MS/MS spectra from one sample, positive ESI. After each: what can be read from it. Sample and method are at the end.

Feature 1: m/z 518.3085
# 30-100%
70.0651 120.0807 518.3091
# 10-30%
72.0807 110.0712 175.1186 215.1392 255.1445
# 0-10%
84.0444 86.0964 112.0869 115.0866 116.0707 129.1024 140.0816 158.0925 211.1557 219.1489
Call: The ion is C25H40N7O5+. Class: Polypeptides. It comes off at 3.2 min.
Peaks:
- 70.0651 C4H8N+
- 72.0807 C4H10N+
- 84.0444 C4H6NO+
- 86.0964 C5H12N+
- 110.0712 C5H8N3+
- 112.0869 C5H10N3+
- 115.0866 C5H11N2O+
- 116.0707 C5H10NO2+
- 120.0807 C8H10N+
- 129.1024 C6H13N2O+
- 140.0816 C6H10N3O+
- 158.0925 C6H12N3O2+
- 175.1186 C6H15N4O2+
- 211.1557 C10H19N4O+
- 215.1392 C10H19N2O3+
- 219.1489 C13H19N2O+
- 255.1445 C11H19N4O3+
- 518.3091 C25H40N7O5+ (precursor)

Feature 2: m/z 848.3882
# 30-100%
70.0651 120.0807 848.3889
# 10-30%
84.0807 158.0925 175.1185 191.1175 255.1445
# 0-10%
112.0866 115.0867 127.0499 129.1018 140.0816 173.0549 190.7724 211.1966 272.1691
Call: The ion is C36H54N11O13+. Class: Polypeptides. It comes off at 3.2 min.
Peaks:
- 70.0651 C4H8N+
- 84.0807 C5H10N+
- 112.0866 C5H10N3+
- 115.0867 C5H11N2O+
- 120.0807 C8H10N+
- 127.0499 C5H7N2O2+
- 129.1018 C6H13N2O+
- 140.0816 C6H10N3O+
- 158.0925 C6H12N3O2+
- 173.0549 C6H9N2O4+
- 175.1185 C6H15N4O2+
- 191.1175 C11H15N2O+
- 848.3889 C36H54N11O13+ (precursor)

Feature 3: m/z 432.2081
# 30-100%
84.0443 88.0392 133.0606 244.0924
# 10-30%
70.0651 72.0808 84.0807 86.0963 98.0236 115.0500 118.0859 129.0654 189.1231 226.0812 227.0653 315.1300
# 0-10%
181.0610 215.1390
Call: Likely formula C17H29N5O8 ([M+H]+, ion C17H30N5O8+). Class: Carboxylic acids and derivatives. It comes off at 1.3 min.
Peaks:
- 70.0651 C4H8N+
- 72.0808 C4H10N+
- 84.0443 C4H6NO+
- 84.0807 C5H10N+
- 86.0963 C5H12N+
- 88.0392 C3H6NO2+
- 98.0236 C4H4NO2+
- 115.0500 C4H7N2O2+
- 118.0859 C5H12NO2+
- 129.0654 C5H9N2O2+
- 133.0606 C4H9N2O3+
- 181.0610 C8H9N2O3+
- 189.1231 C8H17N2O3+
- 215.1390 C10H19N2O3+
- 226.0812 C9H12N3O4+
- 227.0653 C9H11N2O5+
- 244.0924 C9H14N3O5+
- 315.1300 C12H19N4O6+
Structure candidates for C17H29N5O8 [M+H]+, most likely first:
- CC(NC(=O)C(CCC(N)=O)NC(=O)C(N)CC(=O)O)C(=O)NC(C(=O)O)C(C)C (in silico) 18%
- not listed 82%

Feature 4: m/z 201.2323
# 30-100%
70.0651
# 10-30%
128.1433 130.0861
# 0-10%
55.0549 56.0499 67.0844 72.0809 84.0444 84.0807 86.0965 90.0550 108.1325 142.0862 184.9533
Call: Likely formula C12H28N2 ([M+H]+, ion C12H29N2+). It comes off at 1.0 min.
Peaks:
- 70.0651 C4H8N+
- 72.0809 C4H10N+
- 128.1433 C8H18N+

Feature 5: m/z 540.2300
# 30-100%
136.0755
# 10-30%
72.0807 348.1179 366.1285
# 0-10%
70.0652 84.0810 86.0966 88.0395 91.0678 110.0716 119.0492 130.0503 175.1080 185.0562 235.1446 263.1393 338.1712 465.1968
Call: Likely formula C23H33N5O10 ([M+H]+, ion C23H34N5O10+). Class: Polypeptides. It comes off at 3.2 min.
Peaks:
- 70.0652 C4H8N+
- 72.0807 C4H10N+
- 84.0810 C5H10N+
- 88.0395 C3H6NO2+
- 110.0716 C5H8N3+
- 119.0492 C8H7O+
- 136.0755 C8H10NO+
- 263.1393 C14H19N2O3+
- 348.1179 C16H18N3O6+
- 366.1285 C16H20N3O7+

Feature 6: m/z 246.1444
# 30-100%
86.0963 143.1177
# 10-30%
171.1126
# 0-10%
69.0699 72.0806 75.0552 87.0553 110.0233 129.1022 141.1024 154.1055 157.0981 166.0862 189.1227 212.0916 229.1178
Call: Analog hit: Gly-Ile | CCC(C)C(NC(=O)CN)C(=O)O | [M+H]+ | delta +57.0215 | +C2H3NO. 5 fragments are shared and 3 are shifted. That gives C10H19N3O4 ([M+H]+). The formula is firmer than the structure. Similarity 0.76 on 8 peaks. It comes off at 1.4 min.
Peaks:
- 69.0699 C5H9+
- 72.0806 C4H10N+
- 75.0552 C2H7N2O+
- 86.0963 C5H12N+
- 129.1022 C6H13N2O+
- 141.1024 C7H13N2O+
- 143.1177 C7H15N2O+
- 171.1126 C8H15N2O2+
- 189.1227 C8H17N2O3+
- 229.1178 C10H17N2O4+

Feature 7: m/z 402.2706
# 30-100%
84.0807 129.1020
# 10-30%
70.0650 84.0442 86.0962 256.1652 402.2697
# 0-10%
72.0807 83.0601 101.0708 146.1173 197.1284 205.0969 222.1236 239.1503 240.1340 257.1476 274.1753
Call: Likely formula C18H35N5O5 ([M+H]+, ion C18H36N5O5+). Class: Polypeptides. It comes off at 3.0 min.
Peaks:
- 70.0650 C4H8N+
- 72.0807 C4H10N+
- 83.0601 C4H7N2+
- 84.0442 C4H6NO+
- 84.0807 C5H10N+
- 86.0962 C5H12N+
- 101.0708 C4H9N2O+
- 129.1020 C6H13N2O+
- 146.1173 C7H16NO2+
- 197.1284 C10H17N2O2+
- 239.1503 C11H19N4O2+
- 240.1340 C11H18N3O3+
- 256.1652 C12H22N3O3+
- 274.1753 C12H24N3O4+
- 402.2697 C18H36N5O5+ (precursor)

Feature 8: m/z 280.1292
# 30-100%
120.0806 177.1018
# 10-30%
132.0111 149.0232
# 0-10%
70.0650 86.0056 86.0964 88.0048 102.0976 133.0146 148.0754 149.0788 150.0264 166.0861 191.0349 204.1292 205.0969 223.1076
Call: Likely formula C13H17N3O4 ([M+H]+, ion C13H18N3O4+). Class: Carboxylic acids and derivatives. It comes off at 3.0 min.
Peaks:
- 120.0806 C8H10N+
- 148.0754 C9H10NO+
- 149.0232 C8H5O3+
- 166.0861 C9H12NO2+
- 177.1018 C10H13N2O+
- 205.0969 C11H13N2O2+
Structure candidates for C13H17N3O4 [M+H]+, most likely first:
- Gly-Phe-Gly, NCC(=O)NC(Cc1ccccc1)C(=O)NCC(=O)O 16%
- Gly-Gly-Phe, NCC(=O)NCC(=O)NC(Cc1ccccc1)C(=O)O 7%
- Phe-Gly-Gly, NC(Cc1ccccc1)C(=O)NCC(=O)NCC(=O)O 6%
- not listed 71%

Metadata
Species: Mus musculus
Acquired on: Q Exactive
Extract: 70% methanol
Material: ileum
Genotype: wild type
Title: BAAT knockout mouse metabolome
